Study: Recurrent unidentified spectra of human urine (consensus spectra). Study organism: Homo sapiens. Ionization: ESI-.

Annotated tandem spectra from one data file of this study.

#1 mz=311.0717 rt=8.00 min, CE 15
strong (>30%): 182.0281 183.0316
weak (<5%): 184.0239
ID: Ion formula C13H15N2O5S-; adduct and structure open. Class: Carboxylic acids and derivatives.
Assigned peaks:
  182.0281 C8H8NO2S-

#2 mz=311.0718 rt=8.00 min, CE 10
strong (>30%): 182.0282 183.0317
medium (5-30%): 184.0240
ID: Ion formula C13H15N2O5S-; adduct and structure open. Class: Carboxylic acids and derivatives.
Assigned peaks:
  182.0282 C8H8NO2S-

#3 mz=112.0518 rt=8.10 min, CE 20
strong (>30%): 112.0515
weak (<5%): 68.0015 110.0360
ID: Ion C4H6N3O-, likely [M-H]- of C4H7N3O; structure open.
Ranked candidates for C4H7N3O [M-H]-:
  Creatinine, CN1CC(=O)NC1=N: 0.33
  3-cyano-1,1-dimethylurea, CN(C)C(=O)NC#N: 0.20
  none of these: 0.47
Assigned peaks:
  68.0015 C2N2O-•
  112.0515 C4H6N3O- precursor

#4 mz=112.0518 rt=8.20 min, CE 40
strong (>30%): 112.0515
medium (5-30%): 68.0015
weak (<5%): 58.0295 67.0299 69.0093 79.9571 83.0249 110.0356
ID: Ion C4H6N3O-, likely [M-H]- of C4H7N3O; structure open.
Ranked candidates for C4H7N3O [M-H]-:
  Creatinine, CN1CC(=O)NC1=N: 0.32
  3-cyano-1,1-dimethylurea, CN(C)C(=O)NC#N: 0.20
  none of these: 0.48
Assigned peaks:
  58.0295 C2H4NO- (loss of C2H2N2)
  67.0299 C3H3N2- (loss of CH3NO)
  68.0015 C2N2O-•
  69.0093 C2HN2O- (loss of C2H5N)
  83.0249 C3H3N2O- (loss of CH3N)
  112.0515 C4H6N3O- precursor

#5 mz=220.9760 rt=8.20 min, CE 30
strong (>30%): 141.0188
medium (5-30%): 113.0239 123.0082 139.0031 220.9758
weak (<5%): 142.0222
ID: Ion C6H5O7S-, likely [M-H]- of C6H6O7S; structure open. Class: Organic sulfuric acids and derivatives.
Ranked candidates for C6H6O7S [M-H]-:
  O=S(=O)(O)Oc1cc(O)c(O)c(O)c1 (in silico): 0.06
  O=S(=O)(O)Oc1ccc(O)c(O)c1O (in silico): 0.06
  none of these: 0.88
Assigned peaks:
  113.0239 C5H5O3-
  141.0188 C6H5O4- (loss of SO3)
  220.9758 C6H5O7S- precursor

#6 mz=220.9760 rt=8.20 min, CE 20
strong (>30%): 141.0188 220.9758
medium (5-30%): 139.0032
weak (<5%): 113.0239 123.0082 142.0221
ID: Ion C6H5O7S-, likely [M-H]- of C6H6O7S; structure open. Class: Organic sulfuric acids and derivatives.
Ranked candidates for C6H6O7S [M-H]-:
  O=S(=O)(O)Oc1cc(O)c(O)c(O)c1 (in silico): 0.06
  O=S(=O)(O)Oc1ccc(O)c(O)c1O (in silico): 0.06
  none of these: 0.88
Assigned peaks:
  113.0239 C5H5O3-
  141.0188 C6H5O4- (loss of SO3)
  220.9758 C6H5O7S- precursor

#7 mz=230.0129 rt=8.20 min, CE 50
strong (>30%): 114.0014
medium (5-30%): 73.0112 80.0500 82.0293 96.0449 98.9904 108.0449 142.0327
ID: Ion C8H8NO5S-, likely [M-H]- of C8H9NO5S; structure open.
Ranked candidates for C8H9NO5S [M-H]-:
  O=C(O)C1CSC2(C(=O)O)CCC(=O)N12: 0.53
  none of these: 0.47
Assigned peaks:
  73.0112 C3H5S-
  80.0500 C5H6N-
  82.0293 C4H4NO-
  96.0449 C5H6NO-
  98.9904 C4H3OS-
  108.0449 C6H6NO-
  114.0014 C4H4NOS-
  142.0327 C6H8NOS- (loss of C2O4)

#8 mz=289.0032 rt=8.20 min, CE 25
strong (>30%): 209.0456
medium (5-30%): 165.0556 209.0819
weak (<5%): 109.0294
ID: Ion formula C10H9O8S-; adduct and structure open.
Assigned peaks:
  109.0294 C6H5O2-
  165.0556 C9H9O3-
  209.0456 C10H9O5- (loss of SO3)

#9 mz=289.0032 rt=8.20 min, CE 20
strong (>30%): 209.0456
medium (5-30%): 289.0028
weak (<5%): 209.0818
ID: Ion formula C10H9O8S-; adduct and structure open.
Assigned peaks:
  209.0456 C10H9O5- (loss of SO3)
  289.0028 C10H9O8S- precursor

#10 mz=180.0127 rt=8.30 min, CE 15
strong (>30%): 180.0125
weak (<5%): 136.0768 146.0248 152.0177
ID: Ion C8H6NO2S-, likely [M-H]- of C8H7NO2S; structure open.
Ranked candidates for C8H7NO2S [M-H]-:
  2,7-dihydroxy-6-methylbenzothiazole, Cc1ccc2nc(O)sc2c1O: 0.18
  O=C1CSc2cc(O)ccc2N1: 0.05
  none of these: 0.77
Assigned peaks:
  152.0177 C7H6NOS- (loss of CO)
  180.0125 C8H6NO2S- precursor

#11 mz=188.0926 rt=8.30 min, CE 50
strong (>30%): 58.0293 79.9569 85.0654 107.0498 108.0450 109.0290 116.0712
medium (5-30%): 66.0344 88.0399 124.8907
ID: Ion formula probably C8H14NO4-.
Assigned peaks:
  58.0293 C2H4NO-
  66.0344 C4H4N-
  85.0654 C5H9O-
  88.0399 C3H6NO2-
  107.0498 C7H7O- (loss of CH7NO3)
  108.0450 C6H6NO- (loss of C2H8O3)
  109.0290 C6H5O2- (loss of C2H9NO2)
  116.0712 C5H10NO2- (loss of C3H4O2)

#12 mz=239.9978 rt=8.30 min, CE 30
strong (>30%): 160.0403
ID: Ion C9H6NO5S-, likely [M-H]- of C9H7NO5S; structure open.
Assigned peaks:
  160.0403 C9H6NO2- (loss of SO3)

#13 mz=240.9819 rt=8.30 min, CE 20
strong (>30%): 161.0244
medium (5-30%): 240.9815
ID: Ion C9H5O6S-, likely [M-H]- of C9H6O6S; structure open.
Ranked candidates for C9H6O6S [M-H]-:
  Umbelliferone sulfate, O=c1ccc2ccc(OS(=O)(=O)O)cc2o1: 0.22
  none of these: 0.78
Assigned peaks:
  161.0244 C9H5O3- (loss of SO3)
  240.9815 C9H5O6S- precursor

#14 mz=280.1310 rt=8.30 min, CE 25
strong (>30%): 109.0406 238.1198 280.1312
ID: Ion formula C13H18N3O4-; adduct and structure open.
Ranked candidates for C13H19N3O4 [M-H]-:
  CC(=O)NC(CCCCNC(=O)c1ccc[nH]1)C(=O)O (in silico): 0.10
  none of these: 0.90
Assigned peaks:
  109.0406 C5H5N2O-
  238.1198 C11H16N3O3- (loss of C2H2O)
  280.1312 C13H18N3O4- precursor

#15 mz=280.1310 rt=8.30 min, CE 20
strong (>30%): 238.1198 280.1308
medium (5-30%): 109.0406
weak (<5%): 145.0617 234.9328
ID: Ion formula C13H18N3O4-; adduct and structure open.
Ranked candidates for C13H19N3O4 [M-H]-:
  CC(=O)NC(CCCCNC(=O)c1ccc[nH]1)C(=O)O (in silico): 0.10
  none of these: 0.90
Assigned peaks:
  109.0406 C5H5N2O-
  145.0617 C5H9N2O3-
  238.1198 C11H16N3O3- (loss of C2H2O)
  280.1308 C13H18N3O4- precursor

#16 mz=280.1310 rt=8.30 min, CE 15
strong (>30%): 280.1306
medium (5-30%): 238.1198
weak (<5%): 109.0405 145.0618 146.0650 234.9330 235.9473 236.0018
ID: Ion formula C13H18N3O4-; adduct and structure open.
Ranked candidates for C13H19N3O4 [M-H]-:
  CC(=O)NC(CCCCNC(=O)c1ccc[nH]1)C(=O)O (in silico): 0.10
  none of these: 0.90
Assigned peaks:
  109.0405 C5H5N2O-
  145.0618 C5H9N2O3-
  238.1198 C11H16N3O3- (loss of C2H2O)
  280.1306 C13H18N3O4- precursor

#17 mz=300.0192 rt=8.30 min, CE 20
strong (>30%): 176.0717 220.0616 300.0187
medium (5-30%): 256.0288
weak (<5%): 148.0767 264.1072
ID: Ion formula C11H10NO7S-; adduct and structure open. Class: Carboxylic acids and derivatives.
Assigned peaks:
  148.0767 C9H10NO-
  176.0717 C10H10NO2-
  220.0616 C11H10NO4- (loss of SO3)
  256.0288 C10H10NO5S- (loss of CO2)
  300.0187 C11H10NO7S- precursor

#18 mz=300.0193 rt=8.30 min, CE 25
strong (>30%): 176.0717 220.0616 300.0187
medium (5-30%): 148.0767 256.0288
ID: Ion formula C11H10NO7S-; adduct and structure open. Class: Carboxylic acids and derivatives.
Assigned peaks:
  148.0767 C9H10NO-
  176.0717 C10H10NO2-
  220.0616 C11H10NO4- (loss of SO3)
  256.0288 C10H10NO5S- (loss of CO2)
  300.0187 C11H10NO7S- precursor

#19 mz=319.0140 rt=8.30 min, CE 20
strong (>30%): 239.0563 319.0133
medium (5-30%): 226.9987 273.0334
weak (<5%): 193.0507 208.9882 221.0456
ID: Ion C11H11O9S-, likely [M-H]- of C11H12O9S; structure open.
Assigned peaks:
  193.0507 C10H9O4-
  221.0456 C11H9O5- (loss of H2O4S)
  239.0563 C11H11O6- (loss of SO3)
  319.0133 C11H11O9S- precursor

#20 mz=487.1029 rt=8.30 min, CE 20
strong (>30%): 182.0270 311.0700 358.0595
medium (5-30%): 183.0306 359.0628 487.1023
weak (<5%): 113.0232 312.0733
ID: Ion C19H23N2O11S-, likely [M-H]- of C19H24N2O11S; structure open.
Assigned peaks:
  113.0232 C5H5O3-
  182.0270 C8H8NO2S-
  311.0700 C13H15N2O5S-
  358.0595 C14H16NO8S-
  487.1023 C19H23N2O11S- precursor

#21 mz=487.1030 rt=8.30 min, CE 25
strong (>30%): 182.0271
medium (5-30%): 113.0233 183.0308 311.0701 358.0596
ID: Ion C19H23N2O11S-, likely [M-H]- of C19H24N2O11S; structure open. Class: Carboxylic acids and derivatives.
Assigned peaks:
  113.0233 C5H5O3-
  182.0271 C8H8NO2S-
  311.0701 C13H15N2O5S-
  358.0596 C14H16NO8S-

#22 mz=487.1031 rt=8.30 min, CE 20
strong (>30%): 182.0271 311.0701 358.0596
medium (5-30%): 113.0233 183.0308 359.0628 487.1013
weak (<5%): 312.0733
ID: Ion C19H23N2O11S-, likely [M-H]- of C19H24N2O11S; structure open. Class: Carboxylic acids and derivatives.
Assigned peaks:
  113.0233 C5H5O3-
  182.0271 C8H8NO2S-
  311.0701 C13H15N2O5S-
  358.0596 C14H16NO8S-
  487.1013 C19H23N2O11S- precursor

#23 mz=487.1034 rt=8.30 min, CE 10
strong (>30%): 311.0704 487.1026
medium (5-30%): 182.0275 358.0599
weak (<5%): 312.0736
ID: Ion C19H23N2O11S-, likely [M-H]- of C19H24N2O11S; structure open. Class: Carboxylic acids and derivatives.
Assigned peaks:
  182.0275 C8H8NO2S-
  311.0704 C13H15N2O5S-
  358.0599 C14H16NO8S-
  487.1026 C19H23N2O11S- precursor

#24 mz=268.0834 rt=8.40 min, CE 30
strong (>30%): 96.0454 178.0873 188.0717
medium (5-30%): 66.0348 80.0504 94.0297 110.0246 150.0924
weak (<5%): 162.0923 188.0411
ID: Ion C12H14NO6-, likely [M-H]- of C12H15NO6; structure open.
Assigned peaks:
  66.0348 C4H4N-
  80.0504 C5H6N-
  94.0297 C5H4NO-
  96.0454 C5H6NO-
  110.0246 C5H4NO2-
  150.0924 C9H12NO-
  162.0923 C10H12NO-
  178.0873 C10H12NO2- (loss of C2H2O4)
  188.0717 C11H10NO2- (loss of CH4O4)

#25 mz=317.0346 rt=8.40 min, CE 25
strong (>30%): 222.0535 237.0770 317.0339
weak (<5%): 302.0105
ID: Ion C12H13O8S-, likely [M-H]- of C12H14O8S; structure open.
Assigned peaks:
  222.0535 C11H10O5-•
  237.0770 C12H13O5- (loss of SO3)
  317.0339 C12H13O8S- precursor

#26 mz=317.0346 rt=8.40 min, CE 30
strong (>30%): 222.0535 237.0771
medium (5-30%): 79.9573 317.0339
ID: Ion C12H13O8S-, likely [M-H]- of C12H14O8S; structure open.
Assigned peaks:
  222.0535 C11H10O5-•
  237.0771 C12H13O5- (loss of SO3)
  317.0339 C12H13O8S- precursor

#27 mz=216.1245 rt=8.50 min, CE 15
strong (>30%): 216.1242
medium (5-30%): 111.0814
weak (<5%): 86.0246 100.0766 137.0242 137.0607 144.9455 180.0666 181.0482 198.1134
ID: Ion formula C10H18NO4-; adduct and structure open.
Assigned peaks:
  86.0246 C3H4NO2-
  100.0766 C5H10NO-
  111.0814 C7H11O-
  137.0607 C8H9O2- (loss of C2H9NO2)
  198.1134 C10H16NO3- (loss of H2O)
  216.1242 C10H18NO4- precursor

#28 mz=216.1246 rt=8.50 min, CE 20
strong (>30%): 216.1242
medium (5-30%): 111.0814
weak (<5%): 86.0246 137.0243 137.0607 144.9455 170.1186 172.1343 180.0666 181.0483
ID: Ion formula C10H18NO4-; adduct and structure open.
Assigned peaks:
  86.0246 C3H4NO2-
  111.0814 C7H11O-
  137.0607 C8H9O2- (loss of C2H9NO2)
  170.1186 C9H16NO2- (loss of CH2O2)
  172.1343 C9H18NO2- (loss of CO2)
  216.1242 C10H18NO4- precursor

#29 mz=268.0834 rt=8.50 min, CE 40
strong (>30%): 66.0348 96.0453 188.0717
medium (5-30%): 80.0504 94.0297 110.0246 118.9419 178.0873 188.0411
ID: Ion C12H14NO6-, likely [M-H]- of C12H15NO6; structure open.
Assigned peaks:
  66.0348 C4H4N-
  80.0504 C5H6N-
  94.0297 C5H4NO-
  96.0453 C5H6NO-
  110.0246 C5H4NO2-
  178.0873 C10H12NO2- (loss of C2H2O4)
  188.0717 C11H10NO2- (loss of CH4O4)

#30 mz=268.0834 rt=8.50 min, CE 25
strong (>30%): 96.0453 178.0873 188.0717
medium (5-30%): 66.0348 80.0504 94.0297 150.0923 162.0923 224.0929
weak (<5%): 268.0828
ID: Ion C12H14NO6-, likely [M-H]- of C12H15NO6; structure open.
Assigned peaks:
  66.0348 C4H4N-
  80.0504 C5H6N-
  94.0297 C5H4NO-
  96.0453 C5H6NO-
  150.0923 C9H12NO-
  162.0923 C10H12NO-
  178.0873 C10H12NO2- (loss of C2H2O4)
  188.0717 C11H10NO2- (loss of CH4O4)
  224.0929 C11H14NO4- (loss of CO2)
  268.0828 C12H14NO6- precursor

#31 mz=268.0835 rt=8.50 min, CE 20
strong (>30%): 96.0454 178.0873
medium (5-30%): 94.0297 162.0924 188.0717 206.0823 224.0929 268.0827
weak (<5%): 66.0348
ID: Ion C12H14NO6-, likely [M-H]- of C12H15NO6; structure open.
Assigned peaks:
  66.0348 C4H4N-
  94.0297 C5H4NO-
  96.0454 C5H6NO-
  162.0924 C10H12NO-
  178.0873 C10H12NO2- (loss of C2H2O4)
  188.0717 C11H10NO2- (loss of CH4O4)
  206.0823 C11H12NO3- (loss of CH2O3)
  224.0929 C11H14NO4- (loss of CO2)
  268.0827 C12H14NO6- precursor

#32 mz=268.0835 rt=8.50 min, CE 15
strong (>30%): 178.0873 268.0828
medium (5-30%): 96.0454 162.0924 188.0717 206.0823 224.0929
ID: Ion C12H14NO6-, likely [M-H]- of C12H15NO6; structure open.
Assigned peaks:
  96.0454 C5H6NO-
  162.0924 C10H12NO-
  178.0873 C10H12NO2- (loss of C2H2O4)
  188.0717 C11H10NO2- (loss of CH4O4)
  206.0823 C11H12NO3- (loss of CH2O3)
  224.0929 C11H14NO4- (loss of CO2)
  268.0828 C12H14NO6- precursor

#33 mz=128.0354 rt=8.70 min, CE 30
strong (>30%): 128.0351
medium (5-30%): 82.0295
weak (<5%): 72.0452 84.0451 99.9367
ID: Ion formula C5H6NO3-; adduct and structure open.
Assigned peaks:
  72.0452 C3H6NO- (loss of C2O2)
  82.0295 C4H4NO- (loss of CH2O2)
  84.0451 C4H6NO- (loss of CO2)
  128.0351 C5H6NO3- precursor

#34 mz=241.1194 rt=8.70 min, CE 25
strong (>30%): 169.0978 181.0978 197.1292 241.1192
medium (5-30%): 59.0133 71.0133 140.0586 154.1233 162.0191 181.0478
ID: Ion formula C11H17N2O4-; adduct and structure open.
Assigned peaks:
  59.0133 C2H3O2-
  71.0133 C3H3O2-
  140.0586 C6H8N2O2-•
  154.1233 C9H16NO- (loss of C2HNO3)
  169.0978 C8H13N2O2- (loss of C3H4O2)
  181.0978 C9H13N2O2- (loss of C2H4O2)
  197.1292 C10H17N2O2- (loss of CO2)
  241.1192 C11H17N2O4- precursor

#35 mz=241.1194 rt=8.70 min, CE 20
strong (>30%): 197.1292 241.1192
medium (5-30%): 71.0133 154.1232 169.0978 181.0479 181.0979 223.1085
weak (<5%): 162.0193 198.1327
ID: Ion formula C11H17N2O4-; adduct and structure open.
Assigned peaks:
  71.0133 C3H3O2-
  154.1232 C9H16NO- (loss of C2HNO3)
  169.0978 C8H13N2O2- (loss of C3H4O2)
  181.0979 C9H13N2O2- (loss of C2H4O2)
  197.1292 C10H17N2O2- (loss of CO2)
  223.1085 C11H15N2O3- (loss of H2O)
  241.1192 C11H17N2O4- precursor

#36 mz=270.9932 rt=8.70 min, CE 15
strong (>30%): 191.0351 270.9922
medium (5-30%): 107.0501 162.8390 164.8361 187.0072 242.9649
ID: Ion C10H7O7S-, likely [M-H]- of C10H8O7S; structure open.
Assigned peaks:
  107.0501 C7H7O-
  187.0072 C7H7O4S- (loss of C3O3)
  191.0351 C10H7O4- (loss of SO3)
  270.9922 C10H7O7S- precursor

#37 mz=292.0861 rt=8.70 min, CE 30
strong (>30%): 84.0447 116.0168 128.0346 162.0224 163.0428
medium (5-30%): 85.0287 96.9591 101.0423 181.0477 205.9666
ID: Ion formula C11H18NO6S-; adduct and structure open.
Assigned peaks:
  84.0447 C4H6NO-
  85.0287 C4H5O2-
  96.9591 HO4S-
  101.0423 C5H9S-
  116.0168 C4H6NOS-
  128.0346 C5H6NO3-
  162.0224 C5H8NO3S-
  163.0428 C6H11O3S-

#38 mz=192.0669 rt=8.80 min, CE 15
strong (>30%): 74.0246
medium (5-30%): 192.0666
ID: Ion formula C10H10NO3-; adduct and structure open.
Assigned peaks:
  74.0246 C2H4NO2-
  192.0666 C10H10NO3- precursor
